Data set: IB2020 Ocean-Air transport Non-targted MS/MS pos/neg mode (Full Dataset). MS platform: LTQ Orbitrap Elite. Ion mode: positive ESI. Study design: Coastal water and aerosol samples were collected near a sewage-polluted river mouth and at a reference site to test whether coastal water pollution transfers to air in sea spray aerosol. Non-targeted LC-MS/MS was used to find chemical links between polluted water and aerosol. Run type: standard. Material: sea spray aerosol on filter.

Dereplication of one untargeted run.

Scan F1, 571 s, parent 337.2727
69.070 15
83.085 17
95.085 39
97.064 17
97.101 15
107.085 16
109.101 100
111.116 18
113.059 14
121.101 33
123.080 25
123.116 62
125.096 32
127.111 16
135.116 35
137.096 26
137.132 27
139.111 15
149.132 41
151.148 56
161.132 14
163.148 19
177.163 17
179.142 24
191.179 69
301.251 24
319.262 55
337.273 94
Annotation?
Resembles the [M+H]+ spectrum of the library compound (CC1=C(CCC(C)CC(=O)O)C2(C)CCCC(C)(C)C2C(=O)C1, m/z 321.2424); the precursor differs by +CH4. Formula C21H36O3, [M+H]+. Treat the relationship as a lead only.
Peaks: m/z 337.273 C21H37O3+ precursor; m/z 319.262 C21H35O2+ (H2O lost); m/z 301.251 C21H33O+ (2 H2O lost); m/z 191.179 C14H23+; m/z 179.142 C12H19O+; m/z 177.163 C13H21+; m/z 163.148 C12H19+; m/z 161.132 C12H17+; m/z 151.148 C11H19+; m/z 149.132 C11H17+; m/z 139.111 C9H15O+; m/z 137.132 C10H17+; m/z 137.096 C9H13O+; m/z 135.116 C10H15+; m/z 125.096 C8H13O+; m/z 123.116 C9H15+; m/z 121.101 C9H13+; m/z 111.116 C8H15+; m/z 109.101 C8H13+; m/z 107.085 C8H11+; m/z 97.101 C7H13+; m/z 97.064 C6H9O+; m/z 95.085 C7H11+; m/z 83.085 C6H11+

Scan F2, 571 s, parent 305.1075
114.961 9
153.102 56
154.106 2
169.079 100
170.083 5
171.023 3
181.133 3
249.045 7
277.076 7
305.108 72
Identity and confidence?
diazinon, CCOP(=S)(OCC)Oc1cc(C)nc(C(C)C)n1; C12H21N2O3PS, [M+H]+. No standard was run. Likely class: Carboxylic acids and derivatives.
Chance of each structure for C12H21N2O3PS [M+H]+: diazinon, CCOP(=S)(OCC)Oc1cc(C)nc(C(C)C)n1, p=0.93; other, p=0.07
Peaks: m/z 305.108 C12H22N2O3PS+ precursor; m/z 277.076 C10H18N2O3PS+ (C2H4 lost); m/z 249.045 C8H14N2O3PS+ (C4H8 lost); m/z 169.079 C8H13N2S+; m/z 114.961 H4O3PS+

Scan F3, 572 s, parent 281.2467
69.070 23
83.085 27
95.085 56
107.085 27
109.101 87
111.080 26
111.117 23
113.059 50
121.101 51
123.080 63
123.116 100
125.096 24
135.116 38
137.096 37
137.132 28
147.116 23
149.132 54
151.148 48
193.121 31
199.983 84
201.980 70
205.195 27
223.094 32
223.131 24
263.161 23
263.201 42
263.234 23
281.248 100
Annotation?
The ion is C18H33O2+.
Peaks: m/z 281.248 C18H33O2+ precursor; m/z 205.195 C15H25+ (C3H8O2 lost); m/z 151.148 C11H19+; m/z 149.132 C11H17+; m/z 147.116 C11H15+; m/z 137.132 C10H17+; m/z 137.096 C9H13O+; m/z 135.116 C10H15+; m/z 125.096 C8H13O+; m/z 123.116 C9H15+; m/z 121.101 C9H13+; m/z 113.059 C6H9O2+; m/z 111.117 C8H15+; m/z 111.080 C7H11O+; m/z 109.101 C8H13+; m/z 107.085 C8H11+; m/z 95.085 C7H11+; m/z 83.085 C6H11+; m/z 69.070 C5H9+

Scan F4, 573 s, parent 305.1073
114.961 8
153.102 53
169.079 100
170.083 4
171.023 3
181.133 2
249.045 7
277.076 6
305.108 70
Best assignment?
diazinon, CCOP(=S)(OCC)Oc1cc(C)nc(C(C)C)n1; C12H21N2O3PS, [M+H]+. No standard was run. Likely class: Carboxylic acids and derivatives.
Chance of each structure for C12H21N2O3PS [M+H]+: diazinon, CCOP(=S)(OCC)Oc1cc(C)nc(C(C)C)n1, p=0.93; other, p=0.07
Peaks: m/z 305.108 C12H22N2O3PS+ precursor; m/z 277.076 C10H18N2O3PS+ (C2H4 lost); m/z 249.045 C8H14N2O3PS+ (C4H8 lost); m/z 169.079 C8H13N2S+; m/z 114.961 H4O3PS+

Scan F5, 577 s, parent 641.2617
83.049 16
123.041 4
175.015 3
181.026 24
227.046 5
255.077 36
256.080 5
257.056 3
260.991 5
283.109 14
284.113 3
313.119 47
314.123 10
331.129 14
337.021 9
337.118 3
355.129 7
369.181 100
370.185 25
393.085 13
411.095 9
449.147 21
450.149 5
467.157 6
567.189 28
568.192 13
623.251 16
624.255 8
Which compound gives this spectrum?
Formula C32H37FN4O9 ([M+H]+), rings plus double bonds: 16. No structure assigned.
Peaks: m/z 623.251 C32H36FN4O8+ (H2O lost); m/z 567.189 C28H28FN4O8+ (C4H10O lost); m/z 181.026 C4H6FN2O5+; m/z 83.049 C5H7O+

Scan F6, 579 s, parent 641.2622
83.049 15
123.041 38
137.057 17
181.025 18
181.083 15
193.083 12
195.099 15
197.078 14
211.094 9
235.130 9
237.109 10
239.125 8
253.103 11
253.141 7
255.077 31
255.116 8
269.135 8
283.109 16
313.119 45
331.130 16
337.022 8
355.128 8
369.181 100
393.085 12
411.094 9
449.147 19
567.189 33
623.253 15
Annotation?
No confident match or formula.

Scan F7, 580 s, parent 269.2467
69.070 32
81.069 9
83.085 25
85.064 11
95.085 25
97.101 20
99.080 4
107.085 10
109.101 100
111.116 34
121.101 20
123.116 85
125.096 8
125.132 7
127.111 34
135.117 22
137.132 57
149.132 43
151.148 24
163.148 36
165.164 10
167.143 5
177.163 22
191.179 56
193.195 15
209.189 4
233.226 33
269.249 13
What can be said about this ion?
Ion C17H33O2+, likely [M+H]+ of C17H32O2; structure open.
Chance of each structure for C17H32O2 [M+H]+: CC(O)CC1C(C)(O)CCC2C(C)(C)CCCC21C, p=0.16; other, p=0.84
Peaks: m/z 269.249 C17H33O2+ precursor; m/z 233.226 C17H29+ (2 H2O lost); m/z 209.189 C14H25O+ (C3H8O lost); m/z 193.195 C14H25+ (C3H8O2 lost); m/z 191.179 C14H23+ (C3H10O2 lost); m/z 167.143 C11H19O+; m/z 165.164 C12H21+; m/z 151.148 C11H19+; m/z 137.132 C10H17+; m/z 135.117 C10H15+; m/z 127.111 C8H15O+; m/z 125.132 C9H17+; m/z 125.096 C8H13O+; m/z 123.116 C9H15+; m/z 121.101 C9H13+; m/z 111.116 C8H15+; m/z 109.101 C8H13+; m/z 107.085 C8H11+; m/z 99.080 C6H11O+; m/z 97.101 C7H13+; m/z 95.085 C7H11+; m/z 85.064 C5H9O+; m/z 83.085 C6H11+; m/z 81.069 C6H9+; m/z 69.070 C5H9+

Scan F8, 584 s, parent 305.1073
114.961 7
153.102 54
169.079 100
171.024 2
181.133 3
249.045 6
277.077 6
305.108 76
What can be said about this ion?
diazinon, CCOP(=S)(OCC)Oc1cc(C)nc(C(C)C)n1; C12H21N2O3PS, [M+H]+. No standard was run. Likely class: Carboxylic acids and derivatives.
Chance of each structure for C12H21N2O3PS [M+H]+: diazinon, CCOP(=S)(OCC)Oc1cc(C)nc(C(C)C)n1, p=0.93; other, p=0.07
Peaks: m/z 305.108 C12H22N2O3PS+ precursor; m/z 277.077 C10H18N2O3PS+ (C2H4 lost); m/z 249.045 C8H14N2O3PS+ (C4H8 lost); m/z 169.079 C8H13N2S+; m/z 114.961 H4O3PS+

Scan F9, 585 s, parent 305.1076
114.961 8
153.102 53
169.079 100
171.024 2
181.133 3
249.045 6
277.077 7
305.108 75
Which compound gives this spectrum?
diazinon, CCOP(=S)(OCC)Oc1cc(C)nc(C(C)C)n1; C12H21N2O3PS, [M+H]+. No standard was run. Likely class: Carboxylic acids and derivatives.
Chance of each structure for C12H21N2O3PS [M+H]+: diazinon, CCOP(=S)(OCC)Oc1cc(C)nc(C(C)C)n1, p=0.93; other, p=0.07
Peaks: m/z 305.108 C12H22N2O3PS+ precursor; m/z 277.077 C10H18N2O3PS+ (C2H4 lost); m/z 249.045 C8H14N2O3PS+ (C4H8 lost); m/z 169.079 C8H13N2S+; m/z 114.961 H4O3PS+

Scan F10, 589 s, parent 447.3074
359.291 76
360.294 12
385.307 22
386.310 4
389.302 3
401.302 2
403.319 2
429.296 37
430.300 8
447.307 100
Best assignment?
Ion C25H44NaO5+, likely [M+Na]+ of C25H44O5; structure open.
Peaks: m/z 447.307 C25H44NaO5+ precursor; m/z 429.296 C25H42NaO4+ (H2O lost); m/z 385.307 C24H42NaO2+ (CH2O3 lost)

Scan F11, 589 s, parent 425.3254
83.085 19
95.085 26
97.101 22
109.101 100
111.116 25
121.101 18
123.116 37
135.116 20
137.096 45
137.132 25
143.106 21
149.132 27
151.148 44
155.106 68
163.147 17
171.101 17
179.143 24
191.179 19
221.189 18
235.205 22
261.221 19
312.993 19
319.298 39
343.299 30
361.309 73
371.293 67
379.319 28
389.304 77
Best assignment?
Ion C25H45O5+, likely [M+H]+ of C25H44O5; structure open.
Peaks: m/z 389.304 C25H41O3+ (2 H2O lost); m/z 379.319 C24H43O3+ (CH2O2 lost); m/z 371.293 C25H39O2+ (3 H2O lost); m/z 361.309 C24H41O2+ (CH2O2 + H2O lost); m/z 343.299 C24H39O+ (CH6O4 lost); m/z 319.298 C22H39O+; m/z 261.221 C18H29O+; m/z 235.205 C16H27O+; m/z 221.189 C15H25O+; m/z 191.179 C14H23+; m/z 179.143 C12H19O+; m/z 171.101 C9H15O3+; m/z 163.147 C12H19+; m/z 155.106 C9H15O2+; m/z 151.148 C11H19+; m/z 149.132 C11H17+; m/z 143.106 C8H15O2+; m/z 137.132 C10H17+; m/z 137.096 C9H13O+; m/z 135.116 C10H15+; m/z 123.116 C9H15+; m/z 121.101 C9H13+; m/z 111.116 C8H15+; m/z 109.101 C8H13+; m/z 97.101 C7H13+; m/z 95.085 C7H11+; m/z 83.085 C6H11+

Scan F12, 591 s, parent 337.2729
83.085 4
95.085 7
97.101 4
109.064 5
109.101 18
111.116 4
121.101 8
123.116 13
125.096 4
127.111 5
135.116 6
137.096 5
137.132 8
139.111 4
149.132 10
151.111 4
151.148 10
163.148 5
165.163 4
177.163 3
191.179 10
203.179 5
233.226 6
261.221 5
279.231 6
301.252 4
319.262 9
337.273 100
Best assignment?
The ion is C21H37O3+.
Peaks: m/z 337.273 C21H37O3+ precursor; m/z 319.262 C21H35O2+ (H2O lost); m/z 301.252 C21H33O+ (2 H2O lost); m/z 279.231 C18H31O2+ (C3H6O lost); m/z 261.221 C18H29O+ (C3H8O2 lost); m/z 233.226 C17H29+; m/z 203.179 C15H23+; m/z 191.179 C14H23+; m/z 177.163 C13H21+; m/z 165.163 C12H21+; m/z 163.148 C12H19+; m/z 151.148 C11H19+; m/z 151.111 C10H15O+; m/z 149.132 C11H17+; m/z 139.111 C9H15O+; m/z 137.132 C10H17+; m/z 137.096 C9H13O+; m/z 135.116 C10H15+; m/z 127.111 C8H15O+; m/z 125.096 C8H13O+; m/z 123.116 C9H15+; m/z 121.101 C9H13+; m/z 111.116 C8H15+; m/z 109.101 C8H13+; m/z 109.064 C7H9O+; m/z 97.101 C7H13+; m/z 95.085 C7H11+; m/z 83.085 C6H11+

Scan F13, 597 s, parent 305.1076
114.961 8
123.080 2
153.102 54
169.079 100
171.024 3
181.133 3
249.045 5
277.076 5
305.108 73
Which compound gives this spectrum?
diazinon, CCOP(=S)(OCC)Oc1cc(C)nc(C(C)C)n1; C12H21N2O3PS, [M+H]+. No standard was run. Likely class: Carboxylic acids and derivatives.
Chance of each structure for C12H21N2O3PS [M+H]+: diazinon, CCOP(=S)(OCC)Oc1cc(C)nc(C(C)C)n1, p=0.93; other, p=0.07
Peaks: m/z 305.108 C12H22N2O3PS+ precursor; m/z 277.076 C10H18N2O3PS+ (C2H4 lost); m/z 249.045 C8H14N2O3PS+ (C4H8 lost); m/z 169.079 C8H13N2S+; m/z 114.961 H4O3PS+

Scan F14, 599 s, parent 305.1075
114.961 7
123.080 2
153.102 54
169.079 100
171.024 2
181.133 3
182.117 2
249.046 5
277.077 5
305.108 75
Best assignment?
diazinon, CCOP(=S)(OCC)Oc1cc(C)nc(C(C)C)n1; C12H21N2O3PS, [M+H]+. No standard was run. Likely class: Carboxylic acids and derivatives.
Chance of each structure for C12H21N2O3PS [M+H]+: diazinon, CCOP(=S)(OCC)Oc1cc(C)nc(C(C)C)n1, p=0.93; other, p=0.07
Peaks: m/z 305.108 C12H22N2O3PS+ precursor; m/z 277.077 C10H18N2O3PS+ (C2H4 lost); m/z 249.046 C8H14N2O3PS+ (C4H8 lost); m/z 169.079 C8H13N2S+; m/z 114.961 H4O3PS+

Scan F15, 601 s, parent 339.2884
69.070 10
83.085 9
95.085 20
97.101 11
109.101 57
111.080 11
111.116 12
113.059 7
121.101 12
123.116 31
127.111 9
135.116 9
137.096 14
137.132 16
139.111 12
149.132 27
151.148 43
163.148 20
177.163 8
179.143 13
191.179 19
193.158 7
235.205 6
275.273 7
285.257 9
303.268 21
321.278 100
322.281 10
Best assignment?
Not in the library, but it fragments like FA 18:2 offset by +58.0419 = +C3H6O. Formula C21H38O3, [M+H]+. The scaffold is a hypothesis.
Peaks: m/z 321.278 C21H37O2+ (H2O lost); m/z 303.268 C21H35O+ (2 H2O lost); m/z 193.158 C13H21O+; m/z 179.143 C12H19O+; m/z 163.148 C12H19+; m/z 151.148 C11H19+; m/z 149.132 C11H17+; m/z 139.111 C9H15O+; m/z 137.132 C10H17+; m/z 137.096 C9H13O+; m/z 135.116 C10H15+; m/z 123.116 C9H15+; m/z 121.101 C9H13+; m/z 111.116 C8H15+; m/z 111.080 C7H11O+; m/z 109.101 C8H13+; m/z 97.101 C7H13+; m/z 95.085 C7H11+; m/z 83.085 C6H11+

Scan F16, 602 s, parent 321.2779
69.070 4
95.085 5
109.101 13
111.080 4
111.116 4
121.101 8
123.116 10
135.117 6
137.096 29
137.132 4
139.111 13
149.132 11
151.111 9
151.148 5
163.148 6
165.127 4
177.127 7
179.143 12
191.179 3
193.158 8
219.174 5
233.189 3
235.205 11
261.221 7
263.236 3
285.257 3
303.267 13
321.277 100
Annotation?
The ion is C21H37O2+.
Peaks: m/z 321.277 C21H37O2+ precursor; m/z 303.267 C21H35O+ (H2O lost); m/z 285.257 C21H33+ (2 H2O lost); m/z 263.236 C18H31O+ (C3H6O lost); m/z 261.221 C18H29O+ (C3H8O lost); m/z 235.205 C16H27O+ (C5H10O lost); m/z 233.189 C16H25O+ (C5H12O lost); m/z 219.174 C15H23O+; m/z 193.158 C13H21O+; m/z 191.179 C14H23+; m/z 179.143 C12H19O+; m/z 177.127 C12H17O+; m/z 165.127 C11H17O+; m/z 163.148 C12H19+; m/z 151.148 C11H19+; m/z 151.111 C10H15O+; m/z 149.132 C11H17+; m/z 139.111 C9H15O+; m/z 137.132 C10H17+; m/z 137.096 C9H13O+; m/z 135.117 C10H15+; m/z 123.116 C9H15+; m/z 121.101 C9H13+; m/z 111.116 C8H15+; m/z 111.080 C7H11O+; m/z 109.101 C8H13+; m/z 95.085 C7H11+; m/z 69.070 C5H9+

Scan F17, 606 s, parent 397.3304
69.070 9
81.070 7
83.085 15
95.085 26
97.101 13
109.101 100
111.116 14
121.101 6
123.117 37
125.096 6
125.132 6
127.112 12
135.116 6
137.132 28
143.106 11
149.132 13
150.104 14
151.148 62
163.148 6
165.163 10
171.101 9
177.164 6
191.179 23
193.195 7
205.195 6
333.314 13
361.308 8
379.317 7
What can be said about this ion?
Ion C24H45O4+, likely [M+H]+ of C24H44O4; structure open.
Peaks: m/z 379.317 C24H43O3+ (H2O lost); m/z 361.308 C24H41O2+ (2 H2O lost); m/z 333.314 C23H41O+ (CH2O2 + H2O lost); m/z 205.195 C15H25+; m/z 193.195 C14H25+; m/z 191.179 C14H23+; m/z 177.164 C13H21+; m/z 171.101 C9H15O3+; m/z 165.163 C12H21+; m/z 163.148 C12H19+; m/z 151.148 C11H19+; m/z 150.104 C10H14O+•; m/z 149.132 C11H17+; m/z 143.106 C8H15O2+; m/z 137.132 C10H17+; m/z 135.116 C10H15+; m/z 127.112 C8H15O+; m/z 125.132 C9H17+; m/z 125.096 C8H13O+; m/z 123.117 C9H15+; m/z 121.101 C9H13+; m/z 111.116 C8H15+; m/z 109.101 C8H13+; m/z 97.101 C7H13+; m/z 95.085 C7H11+; m/z 83.085 C6H11+; m/z 81.070 C6H9+; m/z 69.070 C5H9+

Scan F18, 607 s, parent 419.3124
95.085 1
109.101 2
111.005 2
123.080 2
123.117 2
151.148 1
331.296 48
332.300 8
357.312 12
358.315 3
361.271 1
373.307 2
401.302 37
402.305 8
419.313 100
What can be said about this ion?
Ion C24H44NaO4+, likely [M+Na]+ of C24H44O4; structure open.
Peaks: m/z 419.313 C24H44NaO4+ precursor; m/z 401.302 C24H42NaO3+ (H2O lost); m/z 373.307 C23H42NaO2+ (CH2O2 lost); m/z 357.312 C23H42NaO+ (CH2O3 lost); m/z 111.005 C3H4NaO3+; m/z 109.101 C8H13+

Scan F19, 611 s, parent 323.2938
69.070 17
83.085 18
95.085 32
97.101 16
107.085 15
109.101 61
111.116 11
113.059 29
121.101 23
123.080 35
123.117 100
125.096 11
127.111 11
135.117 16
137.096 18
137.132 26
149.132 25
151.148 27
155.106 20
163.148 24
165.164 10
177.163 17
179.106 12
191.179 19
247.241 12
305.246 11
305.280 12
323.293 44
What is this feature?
The ion is C21H39O2+.
Peaks: m/z 323.293 C21H39O2+ precursor; m/z 247.241 C18H31+ (C3H8O2 lost); m/z 191.179 C14H23+; m/z 177.163 C13H21+; m/z 165.164 C12H21+; m/z 163.148 C12H19+; m/z 155.106 C9H15O2+; m/z 151.148 C11H19+; m/z 149.132 C11H17+; m/z 137.132 C10H17+; m/z 137.096 C9H13O+; m/z 135.117 C10H15+; m/z 127.111 C8H15O+; m/z 125.096 C8H13O+; m/z 123.117 C9H15+; m/z 121.101 C9H13+; m/z 113.059 C6H9O2+; m/z 111.116 C8H15+; m/z 109.101 C8H13+; m/z 107.085 C8H11+; m/z 97.101 C7H13+; m/z 95.085 C7H11+; m/z 83.085 C6H11+; m/z 69.070 C5H9+

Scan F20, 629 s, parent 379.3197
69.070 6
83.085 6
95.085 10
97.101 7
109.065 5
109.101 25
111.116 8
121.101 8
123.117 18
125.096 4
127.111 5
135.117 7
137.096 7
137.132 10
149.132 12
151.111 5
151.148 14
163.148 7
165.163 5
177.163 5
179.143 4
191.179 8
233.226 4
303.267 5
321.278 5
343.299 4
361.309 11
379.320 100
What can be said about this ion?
The ion is C24H43O3+.
Peaks: m/z 379.320 C24H43O3+ precursor; m/z 361.309 C24H41O2+ (H2O lost); m/z 343.299 C24H39O+ (2 H2O lost); m/z 321.278 C21H37O2+ (C3H6O lost); m/z 303.267 C21H35O+ (C3H8O2 lost); m/z 233.226 C17H29+; m/z 191.179 C14H23+; m/z 179.143 C12H19O+; m/z 177.163 C13H21+; m/z 165.163 C12H21+; m/z 163.148 C12H19+; m/z 151.148 C11H19+; m/z 151.111 C10H15O+; m/z 149.132 C11H17+; m/z 137.132 C10H17+; m/z 137.096 C9H13O+; m/z 135.117 C10H15+; m/z 127.111 C8H15O+; m/z 125.096 C8H13O+; m/z 123.117 C9H15+; m/z 121.101 C9H13+; m/z 111.116 C8H15+; m/z 109.101 C8H13+; m/z 109.065 C7H9O+; m/z 97.101 C7H13+; m/z 95.085 C7H11+; m/z 83.085 C6H11+; m/z 69.070 C5H9+

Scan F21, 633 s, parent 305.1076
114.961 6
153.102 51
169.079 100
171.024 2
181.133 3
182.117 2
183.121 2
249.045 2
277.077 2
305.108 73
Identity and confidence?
diazinon, CCOP(=S)(OCC)Oc1cc(C)nc(C(C)C)n1; C12H21N2O3PS, [M+H]+. No standard was run. Likely class: Carboxylic acids and derivatives.
Chance of each structure for C12H21N2O3PS [M+H]+: diazinon, CCOP(=S)(OCC)Oc1cc(C)nc(C(C)C)n1, p=0.93; other, p=0.07
Peaks: m/z 305.108 C12H22N2O3PS+ precursor; m/z 169.079 C8H13N2S+; m/z 114.961 H4O3PS+

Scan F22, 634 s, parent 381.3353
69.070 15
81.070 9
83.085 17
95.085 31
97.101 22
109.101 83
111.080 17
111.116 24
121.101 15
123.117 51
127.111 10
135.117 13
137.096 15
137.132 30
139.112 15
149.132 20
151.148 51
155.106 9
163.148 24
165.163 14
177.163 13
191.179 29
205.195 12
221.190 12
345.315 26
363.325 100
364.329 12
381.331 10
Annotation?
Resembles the [M+H]+ spectrum of FA 22:1 (m/z 339.3258); the precursor differs by +C2H2O. Likely C24H44O3, observed as [M+H]+. The scaffold is a hypothesis.
Peaks: m/z 363.325 C24H43O2+ (H2O lost); m/z 345.315 C24H41O+ (2 H2O lost); m/z 221.190 C15H25O+; m/z 205.195 C15H25+; m/z 191.179 C14H23+; m/z 177.163 C13H21+; m/z 165.163 C12H21+; m/z 163.148 C12H19+; m/z 155.106 C9H15O2+; m/z 151.148 C11H19+; m/z 149.132 C11H17+; m/z 139.112 C9H15O+; m/z 137.132 C10H17+; m/z 137.096 C9H13O+; m/z 135.117 C10H15+; m/z 127.111 C8H15O+; m/z 123.117 C9H15+; m/z 121.101 C9H13+; m/z 111.116 C8H15+; m/z 111.080 C7H11O+; m/z 109.101 C8H13+; m/z 97.101 C7H13+; m/z 95.085 C7H11+; m/z 83.085 C6H11+; m/z 81.070 C6H9+; m/z 69.070 C5H9+
